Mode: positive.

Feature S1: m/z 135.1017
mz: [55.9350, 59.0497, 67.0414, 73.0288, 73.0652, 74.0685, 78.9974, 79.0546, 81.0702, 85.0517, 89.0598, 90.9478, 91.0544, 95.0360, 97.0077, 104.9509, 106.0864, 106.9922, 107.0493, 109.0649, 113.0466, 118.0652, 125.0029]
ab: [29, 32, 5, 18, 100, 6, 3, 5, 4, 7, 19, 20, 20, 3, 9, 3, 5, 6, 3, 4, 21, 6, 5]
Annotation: Likely formula C6H14O3 ([M+H]+, ion C6H15O3+). Likely class: Organooxygen compounds. Confidence 0.98. Observed at 1.2 min.
Peak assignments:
  89.0598 C4H9O2+
  73.0652 C4H9O+
  73.0288 C3H5O2+
  59.0497 C3H7O+

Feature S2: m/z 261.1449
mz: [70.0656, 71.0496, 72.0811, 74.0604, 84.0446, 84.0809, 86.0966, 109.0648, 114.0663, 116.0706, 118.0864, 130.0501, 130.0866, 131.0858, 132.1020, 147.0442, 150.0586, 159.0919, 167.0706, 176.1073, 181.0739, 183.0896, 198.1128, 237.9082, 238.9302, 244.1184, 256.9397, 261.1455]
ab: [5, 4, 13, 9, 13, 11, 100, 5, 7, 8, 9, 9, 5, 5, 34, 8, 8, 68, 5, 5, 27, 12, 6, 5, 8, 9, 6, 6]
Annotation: Likely formula C11H20N2O5 ([M+H]+, ion C11H21N2O5+). Likely class: Carboxylic acids and derivatives. Confidence 0.96. Observed at 1.0 min.
Ranked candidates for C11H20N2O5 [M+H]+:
  gamma-Glutamylleucine, CC(C)CC(NC(=O)CCC(N)C(=O)O)C(=O)O (30%)
  gamma-Glu-Ile, CCC(C)C(NC(=O)CCC(N)C(=O)O)C(=O)O (18%)
  2-[[(4S)-4-amino-4-carboxybutanoyl]amino]hexanoic acid, CCCCC(NC(=O)CCC(N)C(=O)O)C(=O)O (3%)
  not listed (49%)
Peak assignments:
  261.1455 C11H21N2O5+ precursor
  244.1184 C11H18NO5+
  198.1128 C10H16NO3+
  183.0896 C9H13NO3+•
  181.0739 C9H11NO3+•
  167.0706 C9H11O3+
  159.0919 C10H11N2+
  147.0442 C9H7O2+
  132.1020 C6H14NO2+
  131.0858 C10H11+
  130.0866 C6H12NO2+
  130.0501 C5H8NO3+
  118.0864 C5H12NO2+
  116.0706 C5H10NO2+
  109.0648 C7H9O+
  86.0966 C5H12N+
  84.0809 C5H10N+
  84.0446 C4H6NO+
  74.0604 C3H8NO+
  72.0811 C4H10N+
  71.0496 C4H7O+
  70.0656 C4H8N+

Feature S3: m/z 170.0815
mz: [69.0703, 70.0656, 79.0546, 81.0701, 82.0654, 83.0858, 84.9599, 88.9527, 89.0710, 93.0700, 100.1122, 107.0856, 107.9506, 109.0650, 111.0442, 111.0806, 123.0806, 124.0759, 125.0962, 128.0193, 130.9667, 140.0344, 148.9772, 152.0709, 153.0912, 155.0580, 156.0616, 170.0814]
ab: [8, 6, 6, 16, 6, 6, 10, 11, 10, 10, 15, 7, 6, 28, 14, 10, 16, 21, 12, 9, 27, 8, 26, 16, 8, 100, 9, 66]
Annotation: Composition C8H12NO3+; not identified further. Confidence 0.97. Observed at 0.7 min.
Peak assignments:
  170.0814 C8H12NO3+ precursor
  155.0580 C7H9NO3+•
  152.0709 C8H10NO2+
  140.0344 C6H6NO3+
  124.0759 C7H10NO+
  111.0806 C7H11O+
  111.0442 C6H7O2+
  109.0650 C7H9O+
  93.0700 C7H9+
  83.0858 C6H11+
  82.0654 C5H8N+
  81.0701 C6H9+
  79.0546 C6H7+
  70.0656 C4H8N+
  69.0703 C5H9+

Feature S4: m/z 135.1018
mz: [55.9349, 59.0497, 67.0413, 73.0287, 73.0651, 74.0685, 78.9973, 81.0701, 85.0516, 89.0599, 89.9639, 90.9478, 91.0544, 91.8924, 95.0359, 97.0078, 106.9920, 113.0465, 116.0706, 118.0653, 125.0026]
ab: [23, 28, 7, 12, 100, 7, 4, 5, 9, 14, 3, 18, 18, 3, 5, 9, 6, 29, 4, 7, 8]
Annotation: Likely formula C6H14O3 ([M+H]+, ion C6H15O3+). Likely class: Organooxygen compounds. Confidence 0.99. Observed at 1.6 min.
Peak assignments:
  89.0599 C4H9O2+
  81.0701 C6H9+
  73.0651 C4H9O+
  73.0287 C3H5O2+
  59.0497 C3H7O+

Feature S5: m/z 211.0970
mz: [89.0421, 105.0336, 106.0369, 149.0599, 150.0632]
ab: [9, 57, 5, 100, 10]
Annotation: Likely formula C11H14O4 ([M+H]+, ion C11H15O4+). Likely class: Benzene and substituted derivatives. Confidence 0.99. Observed at 0.9 min.
Ranked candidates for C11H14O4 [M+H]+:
  2-(2-Hydroxyethoxy)ethyl benzoate, O=C(OCCOCCO)c1ccccc1 (57%)
  not listed (43%)
Peak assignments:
  149.0599 C9H9O2+
  105.0336 C7H5O+

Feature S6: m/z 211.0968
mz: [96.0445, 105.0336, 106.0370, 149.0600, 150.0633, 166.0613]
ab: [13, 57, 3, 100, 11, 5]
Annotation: Likely formula C11H14O4 ([M+H]+, ion C11H15O4+). Likely class: Benzene and substituted derivatives. Confidence 0.99. Observed at 1.3 min.
Ranked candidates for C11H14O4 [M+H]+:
  2-(2-Hydroxyethoxy)ethyl benzoate, O=C(OCCOCCO)c1ccccc1 (57%)
  not listed (43%)
Peak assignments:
  149.0600 C9H9O2+
  105.0336 C7H5O+

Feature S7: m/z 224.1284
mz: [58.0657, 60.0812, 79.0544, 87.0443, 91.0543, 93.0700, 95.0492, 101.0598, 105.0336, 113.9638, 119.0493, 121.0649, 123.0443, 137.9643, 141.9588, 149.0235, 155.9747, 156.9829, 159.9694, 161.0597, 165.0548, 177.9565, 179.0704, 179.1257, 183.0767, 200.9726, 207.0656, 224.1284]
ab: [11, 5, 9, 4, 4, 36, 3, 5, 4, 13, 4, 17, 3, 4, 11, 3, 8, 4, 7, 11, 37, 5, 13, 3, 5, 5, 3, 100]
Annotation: Composition C12H18NO3+; not identified further. Confidence 1.00. Observed at 1.7 min.
Peak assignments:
  224.1284 C12H18NO3+ precursor
  179.0704 C10H11O3+
  165.0548 C9H9O3+
  161.0597 C10H9O2+
  123.0443 C7H7O2+
  121.0649 C8H9O+
  119.0493 C8H7O+
  105.0336 C7H5O+
  101.0598 C5H9O2+
  95.0492 C6H7O+
  93.0700 C7H9+
  91.0543 C7H7+
  87.0443 C4H7O2+
  79.0544 C6H7+
  60.0812 C3H10N+
  58.0657 C3H8N+

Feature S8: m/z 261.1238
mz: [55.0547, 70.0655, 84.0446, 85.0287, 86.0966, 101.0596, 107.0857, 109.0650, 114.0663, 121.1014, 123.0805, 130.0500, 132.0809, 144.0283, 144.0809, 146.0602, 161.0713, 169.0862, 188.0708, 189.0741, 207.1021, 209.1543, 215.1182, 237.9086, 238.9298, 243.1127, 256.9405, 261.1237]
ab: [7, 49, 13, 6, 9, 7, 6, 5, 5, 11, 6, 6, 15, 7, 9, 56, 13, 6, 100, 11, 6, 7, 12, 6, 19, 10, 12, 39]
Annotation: Composition C14H17N2O3+; not identified further. Confidence 1.00. Observed at 1.4 min.
Peak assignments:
  261.1237 C14H17N2O3+ precursor
  243.1127 C14H15N2O2+
  215.1182 C13H15N2O+
  207.1021 C12H15O3+
  188.0708 C11H10NO2+
  169.0862 C9H13O3+
  161.0713 C9H9N2O+
  146.0602 C9H8NO+
  144.0809 C10H10N+
  132.0809 C9H10N+
  130.0500 C5H8NO3+
  123.0805 C8H11O+
  109.0650 C7H9O+
  107.0857 C8H11+
  101.0596 C5H9O2+
  86.0966 C5H12N+
  85.0287 C4H5O2+
  84.0446 C4H6NO+
  70.0655 C4H8N+
  55.0547 C4H7+

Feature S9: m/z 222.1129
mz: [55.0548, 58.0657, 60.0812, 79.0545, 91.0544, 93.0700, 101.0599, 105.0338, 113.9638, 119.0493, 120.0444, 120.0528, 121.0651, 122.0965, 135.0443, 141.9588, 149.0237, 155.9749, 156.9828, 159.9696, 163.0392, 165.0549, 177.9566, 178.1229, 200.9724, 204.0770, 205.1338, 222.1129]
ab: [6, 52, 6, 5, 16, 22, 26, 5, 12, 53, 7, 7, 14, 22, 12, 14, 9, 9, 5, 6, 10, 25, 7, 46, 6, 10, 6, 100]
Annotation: Composition C12H16NO3+; not identified further. Confidence 1.00. Observed at 1.1 min.
Peak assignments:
  222.1129 C12H16NO3+ precursor
  178.1229 C11H16NO+
  165.0549 C9H9O3+
  163.0392 C9H7O3+
  149.0237 C8H5O3+
  135.0443 C8H7O2+
  122.0965 C8H12N+
  121.0651 C8H9O+
  120.0444 C7H6NO+
  119.0493 C8H7O+
  105.0338 C7H5O+
  101.0599 C5H9O2+
  93.0700 C7H9+
  91.0544 C7H7+
  79.0545 C6H7+
  60.0812 C3H10N+
  58.0657 C3H8N+
  55.0548 C4H7+

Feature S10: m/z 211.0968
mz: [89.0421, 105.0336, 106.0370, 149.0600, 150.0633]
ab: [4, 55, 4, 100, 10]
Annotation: Likely formula C11H14O4 ([M+H]+, ion C11H15O4+). Likely class: Benzene and substituted derivatives. Confidence 1.00. Observed at 1.5 min.
Ranked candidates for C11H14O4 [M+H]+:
  2-(2-Hydroxyethoxy)ethyl benzoate, O=C(OCCOCCO)c1ccccc1 (57%)
  not listed (43%)
Peak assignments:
  149.0600 C9H9O2+
  105.0336 C7H5O+

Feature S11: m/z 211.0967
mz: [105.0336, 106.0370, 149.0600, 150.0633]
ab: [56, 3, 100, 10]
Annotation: Likely formula C11H14O4 ([M+H]+, ion C11H15O4+). Likely class: Benzene and substituted derivatives. Confidence 1.00. Observed at 1.7 min.
Ranked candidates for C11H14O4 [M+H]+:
  2-(2-Hydroxyethoxy)ethyl benzoate, O=C(OCCOCCO)c1ccccc1 (57%)
  not listed (43%)
Peak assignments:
  149.0600 C9H9O2+
  105.0336 C7H5O+

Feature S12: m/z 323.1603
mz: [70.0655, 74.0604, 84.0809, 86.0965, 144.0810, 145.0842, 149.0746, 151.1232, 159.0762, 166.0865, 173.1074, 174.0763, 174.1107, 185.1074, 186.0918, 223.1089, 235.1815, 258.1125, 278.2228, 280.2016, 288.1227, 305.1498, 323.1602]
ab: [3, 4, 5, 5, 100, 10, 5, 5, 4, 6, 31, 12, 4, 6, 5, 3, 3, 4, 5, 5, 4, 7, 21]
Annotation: Likely formula C16H22N2O5 ([M+H]+, ion C16H23N2O5+). Confidence 0.99. Observed at 1.6 min.
Ranked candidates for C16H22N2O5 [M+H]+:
  NCCc1cn(C2OC(CO)C(O)C(O)C2O)c2ccccc12 (7%)
  OCC1OC(NCCc2c[nH]c3ccccc23)C(O)C(O)C1O (in silico) (4%)
  not listed (89%)
Peak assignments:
  323.1602 C16H23N2O5+ precursor
  305.1498 C16H21N2O4+
  186.0918 C12H12NO+
  185.1074 C12H13N2+
  174.0763 C7H12NO4+
  173.1074 C11H13N2+
  166.0865 C9H12NO2+
  151.1232 C9H15N2+
  144.0810 C10H10N+
  86.0965 C5H12N+
  84.0809 C5H10N+

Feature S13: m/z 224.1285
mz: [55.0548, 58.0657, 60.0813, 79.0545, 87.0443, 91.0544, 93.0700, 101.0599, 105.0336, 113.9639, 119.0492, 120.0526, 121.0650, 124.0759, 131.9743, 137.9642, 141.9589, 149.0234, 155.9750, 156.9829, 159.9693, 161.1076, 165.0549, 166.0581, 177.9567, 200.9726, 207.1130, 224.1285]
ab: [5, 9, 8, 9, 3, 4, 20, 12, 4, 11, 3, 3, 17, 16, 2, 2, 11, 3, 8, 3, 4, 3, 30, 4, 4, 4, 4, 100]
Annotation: Composition C12H18NO3+; not identified further. Confidence 0.97. Observed at 1.1 min.
Peak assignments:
  224.1285 C12H18NO3+ precursor
  165.0549 C9H9O3+
  124.0759 C7H10NO+
  121.0650 C8H9O+
  119.0492 C8H7O+
  105.0336 C7H5O+
  101.0599 C5H9O2+
  93.0700 C7H9+
  91.0544 C7H7+
  87.0443 C4H7O2+
  79.0545 C6H7+
  60.0813 C3H10N+
  58.0657 C3H8N+
  55.0548 C4H7+

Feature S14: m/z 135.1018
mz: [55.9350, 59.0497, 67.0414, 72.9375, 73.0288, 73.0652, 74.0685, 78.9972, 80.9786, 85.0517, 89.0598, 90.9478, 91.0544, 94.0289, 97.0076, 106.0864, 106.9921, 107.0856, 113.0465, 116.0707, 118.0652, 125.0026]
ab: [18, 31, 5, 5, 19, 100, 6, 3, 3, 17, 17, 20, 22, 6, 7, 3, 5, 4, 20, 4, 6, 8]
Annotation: Likely formula C6H14O3 ([M+H]+, ion C6H15O3+). Likely class: Organooxygen compounds. Confidence 0.99. Observed at 1.4 min.
Peak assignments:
  89.0598 C4H9O2+
  73.0652 C4H9O+
  73.0288 C3H5O2+
  59.0497 C3H7O+

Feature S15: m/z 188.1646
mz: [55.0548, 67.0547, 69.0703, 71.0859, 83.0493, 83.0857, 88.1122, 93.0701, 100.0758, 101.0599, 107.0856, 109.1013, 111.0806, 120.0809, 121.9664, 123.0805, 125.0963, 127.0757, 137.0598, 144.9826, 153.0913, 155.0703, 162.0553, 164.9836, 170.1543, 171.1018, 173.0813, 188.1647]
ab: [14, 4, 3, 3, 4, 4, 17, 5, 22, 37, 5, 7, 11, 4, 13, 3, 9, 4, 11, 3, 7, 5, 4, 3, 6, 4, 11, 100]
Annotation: Likely formula C10H21NO2 ([M+H]+, ion C10H22NO2+). Confidence 0.95. Observed at 1.4 min.
Ranked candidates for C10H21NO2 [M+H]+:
  5-(3-methylbutylamino)pentanoic acid, CC(C)CCNCCCCC(=O)O (6%)
  5-(pentylamino)pentanoic acid, CCCCCNCCCCC(=O)O (4%)
  not listed (90%)
Peak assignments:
  188.1647 C10H22NO2+ precursor
  170.1543 C10H20NO+
  125.0963 C8H13O+
  111.0806 C7H11O+
  109.1013 C8H13+
  107.0856 C8H11+
  101.0599 C5H9O2+
  100.0758 C5H10NO+
  93.0701 C7H9+
  88.1122 C5H14N+
  83.0857 C6H11+
  83.0493 C5H7O+
  71.0859 C5H11+
  69.0703 C5H9+
  67.0547 C5H7+
  55.0548 C4H7+

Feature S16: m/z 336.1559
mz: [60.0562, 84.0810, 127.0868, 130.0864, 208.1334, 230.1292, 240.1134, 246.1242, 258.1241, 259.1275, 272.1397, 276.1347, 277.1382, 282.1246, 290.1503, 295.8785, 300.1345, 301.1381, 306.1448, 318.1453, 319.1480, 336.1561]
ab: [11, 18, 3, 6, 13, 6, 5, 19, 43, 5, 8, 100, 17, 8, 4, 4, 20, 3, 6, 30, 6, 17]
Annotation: Likely formula C16H21N3O5 ([M+H]+, ion C16H22N3O5+). Confidence 0.93. Observed at 1.3 min.
Peak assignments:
  336.1561 C16H22N3O5+ precursor
  318.1453 C16H20N3O4+
  306.1448 C15H20N3O4+
  300.1345 C16H18N3O3+
  282.1246 C16H16N3O2+
  276.1347 C14H18N3O3+
  272.1397 C15H18N3O2+
  258.1241 C14H16N3O2+
  246.1242 C13H16N3O2+
  240.1134 C14H14N3O+
  230.1292 C13H16N3O+
  208.1334 C12H18NO2+
  130.0864 C6H12NO2+
  84.0810 C5H10N+

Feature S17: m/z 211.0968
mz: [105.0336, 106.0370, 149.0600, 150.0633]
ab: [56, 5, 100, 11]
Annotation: Likely formula C11H14O4 ([M+H]+, ion C11H15O4+). Likely class: Benzene and substituted derivatives. Confidence 1.00. Observed at 1.1 min.
Ranked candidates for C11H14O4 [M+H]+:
  2-(2-Hydroxyethoxy)ethyl benzoate, O=C(OCCOCCO)c1ccccc1 (57%)
  not listed (43%)
Peak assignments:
  149.0600 C9H9O2+
  105.0336 C7H5O+

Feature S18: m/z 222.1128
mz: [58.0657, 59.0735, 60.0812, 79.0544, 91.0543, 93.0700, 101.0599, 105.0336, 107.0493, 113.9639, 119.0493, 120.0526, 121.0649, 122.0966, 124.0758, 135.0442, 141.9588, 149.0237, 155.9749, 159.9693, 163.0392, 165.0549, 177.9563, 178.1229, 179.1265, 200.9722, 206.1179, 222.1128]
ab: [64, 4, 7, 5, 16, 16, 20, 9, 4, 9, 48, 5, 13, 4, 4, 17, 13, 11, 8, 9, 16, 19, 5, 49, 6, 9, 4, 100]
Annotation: Composition C12H16NO3+; not identified further. Confidence 1.00. Observed at 1.5 min.
Peak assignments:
  222.1128 C12H16NO3+ precursor
  178.1229 C11H16NO+
  165.0549 C9H9O3+
  163.0392 C9H7O3+
  149.0237 C8H5O3+
  135.0442 C8H7O2+
  124.0758 C7H10NO+
  122.0966 C8H12N+
  121.0649 C8H9O+
  119.0493 C8H7O+
  107.0493 C7H7O+
  105.0336 C7H5O+
  101.0599 C5H9O2+
  93.0700 C7H9+
  91.0543 C7H7+
  79.0544 C6H7+
  60.0812 C3H10N+
  58.0657 C3H8N+

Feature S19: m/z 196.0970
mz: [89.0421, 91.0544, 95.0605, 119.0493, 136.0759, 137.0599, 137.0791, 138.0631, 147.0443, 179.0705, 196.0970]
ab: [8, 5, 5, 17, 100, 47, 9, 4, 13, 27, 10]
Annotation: Putatively Tyrosine methyl ester (C10H13NO3, [M+H]+): COC(=O)C(N)Cc1ccc(O)cc1. Compound class: Carboxylic acids and derivatives. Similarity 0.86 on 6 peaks. Observed at 0.6 min.
Peak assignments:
  196.0970 C10H14NO3+ precursor
  179.0705 C10H11O3+
  147.0443 C9H7O2+
  137.0599 C8H9O2+
  136.0759 C8H10NO+ tyrosine immonium
  119.0493 C8H7O+
  91.0544 C7H7+ benzyl/tropylium

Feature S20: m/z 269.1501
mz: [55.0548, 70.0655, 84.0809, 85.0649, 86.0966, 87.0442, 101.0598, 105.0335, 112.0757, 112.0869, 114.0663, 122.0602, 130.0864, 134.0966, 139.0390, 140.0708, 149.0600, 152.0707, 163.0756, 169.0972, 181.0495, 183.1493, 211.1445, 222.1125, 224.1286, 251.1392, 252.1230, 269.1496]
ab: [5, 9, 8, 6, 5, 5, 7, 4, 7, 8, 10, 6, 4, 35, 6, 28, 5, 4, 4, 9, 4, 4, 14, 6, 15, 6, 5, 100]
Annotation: Likely formula C13H20N2O4 ([M+H]+, ion C13H21N2O4+). Confidence 0.72. Observed at 0.8 min.
Peak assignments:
  269.1496 C13H21N2O4+ precursor
  252.1230 C13H18NO4+
  251.1392 C13H19N2O3+
  224.1286 C12H18NO3+
  222.1125 C12H16NO3+
  211.1445 C11H19N2O2+
  183.1493 C10H19N2O+
  181.0495 C9H9O4+
  169.0972 C8H13N2O2+
  163.0756 C10H11O2+
  152.0707 C8H10NO2+
  149.0600 C9H9O2+
  140.0708 C7H10NO2+
  139.0390 C7H7O3+
  134.0966 C9H12N+
  130.0864 C6H12NO2+
  122.0602 C7H8NO+
  112.0757 C6H10NO+
  105.0335 C7H5O+
  101.0598 C5H9O2+
  87.0442 C4H7O2+
  86.0966 C5H12N+
  85.0649 C5H9O+
  84.0809 C5H10N+
  70.0655 C4H8N+
  55.0548 C4H7+

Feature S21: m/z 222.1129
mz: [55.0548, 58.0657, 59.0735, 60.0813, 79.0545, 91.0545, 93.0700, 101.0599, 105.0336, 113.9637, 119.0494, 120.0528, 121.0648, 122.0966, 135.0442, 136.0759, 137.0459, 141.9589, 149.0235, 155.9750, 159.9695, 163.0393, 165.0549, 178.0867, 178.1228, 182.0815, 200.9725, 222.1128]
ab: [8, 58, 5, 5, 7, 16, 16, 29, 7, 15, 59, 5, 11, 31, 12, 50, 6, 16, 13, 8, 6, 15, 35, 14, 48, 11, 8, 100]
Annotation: Composition C12H16NO3+; not identified further. Confidence 1.00. Observed at 1.3 min.
Ranked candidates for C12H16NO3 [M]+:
  C[N+](C)(C)CC(=O)c1ccc(C(=O)O)cc1 (in silico) (13%)
  not listed (87%)
Peak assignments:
  222.1128 C12H16NO3+ precursor
  182.0815 C9H12NO3+
  178.1228 C11H16NO+
  178.0867 C10H12NO2+
  165.0549 C9H9O3+
  163.0393 C9H7O3+
  149.0235 C8H5O3+
  136.0759 C8H10NO+
  135.0442 C8H7O2+
  122.0966 C8H12N+
  121.0648 C8H9O+
  119.0494 C8H7O+
  105.0336 C7H5O+
  101.0599 C5H9O2+
  93.0700 C7H9+
  91.0545 C7H7+
  79.0545 C6H7+
  60.0813 C3H10N+
  58.0657 C3H8N+
  55.0548 C4H7+

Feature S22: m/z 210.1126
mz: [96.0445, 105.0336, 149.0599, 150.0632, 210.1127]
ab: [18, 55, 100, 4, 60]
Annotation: Composition C11H16NO3+; not identified further. Confidence 0.96. Observed at 1.6 min.
Ranked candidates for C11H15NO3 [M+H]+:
  N,N-bis(2-hydroxyethyl)benzamide, O=C(c1ccccc1)N(CCO)CCO (22%)
  not listed (78%)
Peak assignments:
  210.1127 C11H16NO3+ precursor
  149.0599 C9H9O2+
  105.0336 C7H5O+
  96.0445 C5H6NO+

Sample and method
Organism or sample type: Mus musculus
Mass spectrometer: Q Exactive
Material: feces
Method: C18 positive mode DDA Q Exactive
Study: Maternal Infant Mouse Antibiotics
Accession: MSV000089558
